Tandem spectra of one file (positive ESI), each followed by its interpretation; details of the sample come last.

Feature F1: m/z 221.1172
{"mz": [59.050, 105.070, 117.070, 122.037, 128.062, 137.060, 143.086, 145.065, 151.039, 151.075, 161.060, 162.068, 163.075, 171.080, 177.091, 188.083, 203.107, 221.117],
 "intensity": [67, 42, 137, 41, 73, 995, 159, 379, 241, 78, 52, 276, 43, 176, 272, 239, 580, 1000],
 "label": ["C3H7O+", "C8H9+", "C9H9+", "", "", "C8H9O2+ (C5H8O lost)", "C11H11+ (C2H6O3 lost)", "C10H9O+ (C3H8O2 lost)", "C8H7O3+ (C5H10 lost)", "C9H11O2+ (C4H6O lost)", "C10H9O2+ (C3H8O lost)", "C10H10O2+•", "C10H11O2+ (C3H6O lost)", "C12H11O+ (CH6O2 lost)", "C11H13O2+ (C2H4O lost)", "C12H12O2+•", "C13H15O2+ (H2O lost)", "C13H17O3+ (precursor)"]}
Annotation: Ion formula C13H17O3+; adduct and structure open. (p = 0.99). Collision energy 27.5.

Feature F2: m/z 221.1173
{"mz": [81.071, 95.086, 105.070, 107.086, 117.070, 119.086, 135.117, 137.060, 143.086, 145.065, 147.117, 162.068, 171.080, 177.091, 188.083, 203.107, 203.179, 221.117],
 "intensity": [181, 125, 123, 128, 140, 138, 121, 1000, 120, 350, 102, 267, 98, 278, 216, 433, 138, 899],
 "label": ["C6H9+", "C7H11+", "C8H9+", "C8H11+", "C9H9+", "C9H11+", "C10H15+ (C3H2O3 lost)", "C8H9O2+ (C5H8O lost)", "C11H11+ (C2H6O3 lost)", "C10H9O+ (C3H8O2 lost)", "C11H15+ (C2H2O3 lost)", "C10H10O2+•", "C12H11O+ (CH6O2 lost)", "C11H13O2+ (C2H4O lost)", "C12H12O2+•", "C13H15O2+ (H2O lost)", "", "C13H17O3+ (precursor)"]}
Annotation: Ion formula C13H17O3+; adduct and structure open. (p = 0.99). Collision energy 27.5.

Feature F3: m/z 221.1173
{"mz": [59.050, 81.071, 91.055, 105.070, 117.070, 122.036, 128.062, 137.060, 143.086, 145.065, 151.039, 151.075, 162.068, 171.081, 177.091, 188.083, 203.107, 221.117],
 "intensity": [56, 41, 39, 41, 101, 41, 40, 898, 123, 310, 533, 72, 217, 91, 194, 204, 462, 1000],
 "label": ["C3H7O+", "C6H9+", "C7H7+", "C8H9+", "C9H9+", "", "", "C8H9O2+ (C5H8O lost)", "C11H11+ (C2H6O3 lost)", "C10H9O+ (C3H8O2 lost)", "C8H7O3+ (C5H10 lost)", "C9H11O2+ (C4H6O lost)", "C10H10O2+•", "C12H11O+ (CH6O2 lost)", "C11H13O2+ (C2H4O lost)", "C12H12O2+•", "C13H15O2+ (H2O lost)", "C13H17O3+ (precursor)"]}
Annotation: Ion formula C13H17O3+; adduct and structure open. (p = 0.99). Collision energy 27.5.

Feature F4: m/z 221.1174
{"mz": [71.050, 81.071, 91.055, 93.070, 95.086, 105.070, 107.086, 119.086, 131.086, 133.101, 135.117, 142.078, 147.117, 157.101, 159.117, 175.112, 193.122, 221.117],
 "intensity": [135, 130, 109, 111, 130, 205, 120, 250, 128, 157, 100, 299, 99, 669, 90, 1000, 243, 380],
 "label": ["C4H7O+", "C6H9+", "C7H7+", "C7H9+", "C7H11+", "C8H9+", "C8H11+", "C9H11+", "C10H11+ (C3H6O3 lost)", "C10H13+ (C3H4O3 lost)", "C10H15+ (C3H2O3 lost)", "C11H10+•", "C11H15+ (C2H2O3 lost)", "C12H13+ (CH2O2 + H2O lost)", "C12H15+ (CH2O3 lost)", "C12H15O+ (CH2O2 lost)", "C12H17O2+ (CO lost)", "C13H17O3+ (precursor)"]}
Annotation: Ion C13H17O3+, likely [M+H]+ of C13H16O3; structure open. (p = 0.84). Collision energy 27.5.

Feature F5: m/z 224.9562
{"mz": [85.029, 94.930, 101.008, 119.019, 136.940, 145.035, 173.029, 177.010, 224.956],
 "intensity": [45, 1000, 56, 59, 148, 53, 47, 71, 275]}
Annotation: No confident match or formula. Collision energy 27.5.

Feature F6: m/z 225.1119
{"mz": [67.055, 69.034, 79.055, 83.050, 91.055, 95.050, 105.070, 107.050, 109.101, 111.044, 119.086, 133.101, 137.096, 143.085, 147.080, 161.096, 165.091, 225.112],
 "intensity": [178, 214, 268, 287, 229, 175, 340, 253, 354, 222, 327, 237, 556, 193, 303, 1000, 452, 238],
 "label": ["C5H7+", "C4H5O+", "C6H7+", "C5H7O+", "C7H7+", "C6H7O+", "C8H9+", "C7H7O+", "C8H13+", "C6H7O2+", "C9H11+", "C10H13+ (C2H4O4 lost)", "C9H13O+ (C3H4O3 lost)", "C11H11+ (CH6O4 lost)", "C10H11O+ (C2H6O3 lost)", "C11H13O+ (CH2O2 + H2O lost)", "C10H13O2+ (C2H4O2 lost)", "C12H17O4+ (precursor)"]}
Annotation: Ion formula C12H17O4+; adduct and structure open. (p = 1.00). Collision energy 27.5.

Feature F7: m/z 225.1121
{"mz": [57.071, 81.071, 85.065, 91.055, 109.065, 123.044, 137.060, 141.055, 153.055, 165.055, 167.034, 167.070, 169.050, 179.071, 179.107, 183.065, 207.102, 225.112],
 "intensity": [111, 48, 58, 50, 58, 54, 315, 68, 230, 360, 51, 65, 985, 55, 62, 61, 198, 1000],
 "label": ["", "C6H9+", "", "C7H7+", "C7H9O+", "C7H7O2+", "C8H9O2+ (C4H8O2 lost)", "C7H9O3+ (C5H8O lost)", "C8H9O3+ (C4H8O lost)", "C9H9O3+ (C3H8O lost)", "C8H7O4+ (C4H10 lost)", "C9H11O3+ (C3H6O lost)", "C8H9O4+ (C4H8 lost)", "C10H11O3+ (C2H6O lost)", "C11H15O2+ (CH2O2 lost)", "C9H11O4+ (C3H6 lost)", "C12H15O3+ (H2O lost)", "C12H17O4+ (precursor)"]}
Annotation: Level 3: related to the [M+H]+ ion of phlorisovalerophenone, CC(C)CC(=O)c1c(O)cc(O)cc1O, with +CH2 (+14.0157 Da). Ion C12H17O4+, neutral C12H16O4. Likely change: one more CH2 (methylated form or homolog). The formula is firmer than the structure. Collision energy 27.5.

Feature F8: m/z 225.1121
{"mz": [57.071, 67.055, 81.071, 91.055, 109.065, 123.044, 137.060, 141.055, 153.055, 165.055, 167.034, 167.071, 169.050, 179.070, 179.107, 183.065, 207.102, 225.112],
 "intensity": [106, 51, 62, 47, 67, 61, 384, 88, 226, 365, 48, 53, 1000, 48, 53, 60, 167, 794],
 "label": ["", "", "C6H9+", "C7H7+", "C7H9O+", "C7H7O2+", "C8H9O2+ (C4H8O2 lost)", "C7H9O3+ (C5H8O lost)", "C8H9O3+ (C4H8O lost)", "C9H9O3+ (C3H8O lost)", "C8H7O4+ (C4H10 lost)", "C9H11O3+ (C3H6O lost)", "C8H9O4+ (C4H8 lost)", "C10H11O3+ (C2H6O lost)", "C11H15O2+ (CH2O2 lost)", "C9H11O4+ (C3H6 lost)", "C12H15O3+ (H2O lost)", "C12H17O4+ (precursor)"]}
Annotation: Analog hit: phlorisovalerophenone | CC(C)CC(=O)c1c(O)cc(O)cc1O | [M+H]+ | delta +14.0157 | +CH2. So [M+H]+ of C12H16O4. Reads as one more CH2 (methylated form or homolog). The scaffold is a hypothesis. Collision energy 27.5.

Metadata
Organism listed for the study: Callistemon rigidus
MS platform: Q Exactive
Study: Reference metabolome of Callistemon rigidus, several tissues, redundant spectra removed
